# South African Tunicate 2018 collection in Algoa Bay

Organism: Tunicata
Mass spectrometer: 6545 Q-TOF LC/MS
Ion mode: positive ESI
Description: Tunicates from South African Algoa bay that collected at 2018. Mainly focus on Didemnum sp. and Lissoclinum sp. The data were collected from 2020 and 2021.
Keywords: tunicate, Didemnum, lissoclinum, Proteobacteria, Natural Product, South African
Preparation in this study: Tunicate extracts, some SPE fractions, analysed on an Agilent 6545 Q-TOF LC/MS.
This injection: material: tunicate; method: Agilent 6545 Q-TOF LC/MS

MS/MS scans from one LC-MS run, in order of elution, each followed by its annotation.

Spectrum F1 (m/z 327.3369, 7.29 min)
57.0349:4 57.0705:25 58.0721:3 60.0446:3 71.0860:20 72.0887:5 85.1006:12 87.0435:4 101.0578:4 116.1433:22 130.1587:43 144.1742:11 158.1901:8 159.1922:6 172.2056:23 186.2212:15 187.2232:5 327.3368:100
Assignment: C20H43N2O+; most likely C20H42N2O as [M+H]+. No structure assigned. Estimated probability 0.94.
Peaks:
m/z 57.0705 C4H9+
m/z 60.0446 C2H6NO+
m/z 71.0860 C5H11+
m/z 85.1006 C6H13+
m/z 116.1433 C7H18N+
m/z 130.1587 C8H20N+
m/z 144.1742 C9H22N+
m/z 158.1901 C10H24N+
m/z 172.2056 C11H26N+
m/z 186.2212 C12H28N+
m/z 327.3368 C20H43N2O+ (precursor)
Chance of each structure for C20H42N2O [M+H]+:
1-decyl-3-nonylurea, CCCCCCCCCCNC(=O)NCCCCCCCCC (9%)
1-octyl-3-undecylurea, CCCCCCCCCCCNC(=O)NCCCCCCCC (5%)
other (86%)

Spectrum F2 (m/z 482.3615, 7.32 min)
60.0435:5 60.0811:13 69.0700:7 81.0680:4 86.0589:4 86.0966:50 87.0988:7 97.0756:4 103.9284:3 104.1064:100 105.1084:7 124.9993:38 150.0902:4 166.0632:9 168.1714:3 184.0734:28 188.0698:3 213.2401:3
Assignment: Level 3: C24H52NO6P | [M+H]+ | LPC O-16:0 or isomer. Class: ether lysophosphatidylcholine.
Peaks:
m/z 60.0811 C3H10N+
m/z 86.0966 C5H12N+
m/z 104.1064 C5H14NO+
m/z 124.9993 C2H6O4P+
m/z 184.0734 C5H15NO4P+

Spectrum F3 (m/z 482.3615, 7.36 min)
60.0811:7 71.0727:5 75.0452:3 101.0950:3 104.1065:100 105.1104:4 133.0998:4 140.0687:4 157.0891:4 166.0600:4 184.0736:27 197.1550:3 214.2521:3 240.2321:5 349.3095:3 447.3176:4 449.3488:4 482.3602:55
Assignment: Level 3: C24H52NO6P | [M+H]+ | LPC O-16:0 or isomer. The spectrum does not separate it from PC O-16:0.
Peaks:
m/z 60.0811 C3H10N+
m/z 104.1065 C5H14NO+
m/z 184.0736 C5H15NO4P+
m/z 482.3602 C24H53NO6P+ (precursor)

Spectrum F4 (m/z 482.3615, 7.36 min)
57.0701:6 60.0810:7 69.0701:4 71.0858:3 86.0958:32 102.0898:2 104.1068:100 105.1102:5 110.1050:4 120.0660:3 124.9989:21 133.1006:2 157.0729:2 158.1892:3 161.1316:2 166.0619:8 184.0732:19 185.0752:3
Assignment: LPC O-16:0, C24H52NO6P, [M+H]+ (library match). Branching and the place of the chain on the backbone are not determined. Belongs to ether lysophosphatidylcholine.
Peaks:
m/z 57.0701 C4H9+
m/z 60.0810 C3H10N+
m/z 71.0858 C5H11+
m/z 86.0958 C5H12N+
m/z 104.1068 C5H14NO+
m/z 124.9989 C2H6O4P+
m/z 184.0732 C5H15NO4P+

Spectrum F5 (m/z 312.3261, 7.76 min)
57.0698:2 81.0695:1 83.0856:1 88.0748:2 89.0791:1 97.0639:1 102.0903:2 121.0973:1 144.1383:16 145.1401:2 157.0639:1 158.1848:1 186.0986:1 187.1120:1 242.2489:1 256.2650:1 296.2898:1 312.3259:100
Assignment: C20H42NO+; most likely C20H41NO as [M+H]+. No structure assigned. Estimated probability 0.91.
Peaks:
m/z 57.0698 C4H9+
m/z 81.0695 C6H9+
m/z 83.0856 C6H11+
m/z 88.0748 C4H10NO+
m/z 97.0639 C6H9O+
m/z 102.0903 C5H12NO+
m/z 144.1383 C8H18NO+
m/z 312.3259 C20H42NO+ (precursor)
Chance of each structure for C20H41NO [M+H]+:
N-dodecyloctanamide, CCCCCCCCCCCCNC(=O)CCCCCCC (24%)
other (76%)

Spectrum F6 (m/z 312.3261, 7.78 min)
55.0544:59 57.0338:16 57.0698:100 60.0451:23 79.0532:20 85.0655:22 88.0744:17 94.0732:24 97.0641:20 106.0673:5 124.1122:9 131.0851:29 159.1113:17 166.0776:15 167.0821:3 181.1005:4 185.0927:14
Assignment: Best ion formula, uncertain: C20H42NO+. Estimated probability 0.88.
Peaks:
m/z 55.0544 C4H7+
m/z 57.0338 C3H5O+
m/z 57.0698 C4H9+
m/z 60.0451 C2H6NO+
m/z 79.0532 C6H7+
m/z 85.0655 C5H9O+
m/z 97.0641 C6H9O+
m/z 124.1122 C8H14N+
Chance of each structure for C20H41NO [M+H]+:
Icosanamide, CCCCCCCCCCCCCCCCCCCC(N)=O (16%)
4-hexadecylmorpholine, CCCCCCCCCCCCCCCCN1CCOCC1 (9%)
N-octadecylacetamide, CCCCCCCCCCCCCCCCCCNC(C)=O (4%)
other (71%)

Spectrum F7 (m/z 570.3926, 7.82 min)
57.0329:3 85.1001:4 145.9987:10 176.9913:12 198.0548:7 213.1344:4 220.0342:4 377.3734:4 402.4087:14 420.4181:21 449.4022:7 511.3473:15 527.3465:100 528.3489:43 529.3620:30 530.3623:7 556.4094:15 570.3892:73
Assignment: Not annotated.

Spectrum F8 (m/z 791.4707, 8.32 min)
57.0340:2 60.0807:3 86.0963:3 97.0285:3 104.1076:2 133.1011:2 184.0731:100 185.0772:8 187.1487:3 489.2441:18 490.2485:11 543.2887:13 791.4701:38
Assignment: Unknown.

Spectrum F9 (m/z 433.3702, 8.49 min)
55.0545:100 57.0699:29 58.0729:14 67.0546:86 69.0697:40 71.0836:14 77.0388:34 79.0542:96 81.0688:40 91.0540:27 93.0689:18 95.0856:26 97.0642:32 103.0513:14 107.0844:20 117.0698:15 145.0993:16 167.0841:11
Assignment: Formula C28H48O3 ([M+H]+), rings plus double bonds: 5. No structure assigned.
Peaks:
m/z 55.0545 C4H7+
m/z 57.0699 C4H9+
m/z 67.0546 C5H7+
m/z 69.0697 C5H9+
m/z 77.0388 C6H5+
m/z 79.0542 C6H7+
m/z 81.0688 C6H9+
m/z 91.0540 C7H7+
m/z 93.0689 C7H9+
m/z 95.0856 C7H11+
m/z 97.0642 C6H9O+
m/z 107.0844 C8H11+
m/z 117.0698 C9H9+
m/z 167.0841 C13H11+

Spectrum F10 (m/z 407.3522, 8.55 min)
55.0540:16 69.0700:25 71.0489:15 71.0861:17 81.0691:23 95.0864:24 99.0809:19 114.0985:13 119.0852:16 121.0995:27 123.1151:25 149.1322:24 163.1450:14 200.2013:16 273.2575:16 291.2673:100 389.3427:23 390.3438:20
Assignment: The ion is C26H47O3+. Estimated probability 0.92.
Peaks:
m/z 55.0540 C4H7+
m/z 69.0700 C5H9+
m/z 71.0489 C4H7O+
m/z 71.0861 C5H11+
m/z 81.0691 C6H9+
m/z 99.0809 C6H11O+
m/z 119.0852 C9H11+
m/z 149.1322 C11H17+
m/z 273.2575 C20H33+
m/z 291.2673 C20H35O+
m/z 389.3427 C26H45O2+ (loss of H2O)

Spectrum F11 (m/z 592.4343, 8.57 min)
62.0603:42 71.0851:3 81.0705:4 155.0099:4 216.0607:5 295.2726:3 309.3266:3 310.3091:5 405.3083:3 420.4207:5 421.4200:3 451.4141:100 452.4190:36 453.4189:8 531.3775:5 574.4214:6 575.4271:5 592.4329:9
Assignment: C31H63NO7P+; most likely C31H62NO7P as [M+H]+. No structure assigned. Class: Glycerophospholipids. Estimated probability 0.97.
Peaks:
m/z 62.0603 C2H8NO+
m/z 310.3091 C20H40NO+
m/z 420.4207 C28H54NO+
m/z 451.4141 C29H55O3+
m/z 531.3775 C29H56O6P+ (loss of C2H7NO)
m/z 574.4214 C31H61NO6P+ (loss of H2O)
m/z 592.4329 C31H63NO7P+ (precursor)

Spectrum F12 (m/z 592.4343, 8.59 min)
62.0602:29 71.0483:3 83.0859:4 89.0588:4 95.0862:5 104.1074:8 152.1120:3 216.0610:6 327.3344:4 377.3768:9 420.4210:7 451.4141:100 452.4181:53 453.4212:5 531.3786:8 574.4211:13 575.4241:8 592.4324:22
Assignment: C31H63NO7P+; most likely C31H62NO7P as [M+H]+. No structure assigned. Class: Glycerophospholipids. Estimated probability 0.98.
Peaks:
m/z 62.0602 C2H8NO+
m/z 83.0859 C6H11+
m/z 95.0862 C7H11+
m/z 104.1074 C5H14NO+
m/z 377.3768 C26H49O+
m/z 420.4210 C28H54NO+
m/z 451.4141 C29H55O3+
m/z 531.3786 C29H56O6P+ (loss of C2H7NO)
m/z 574.4211 C31H61NO6P+ (loss of H2O)
m/z 592.4324 C31H63NO7P+ (precursor)
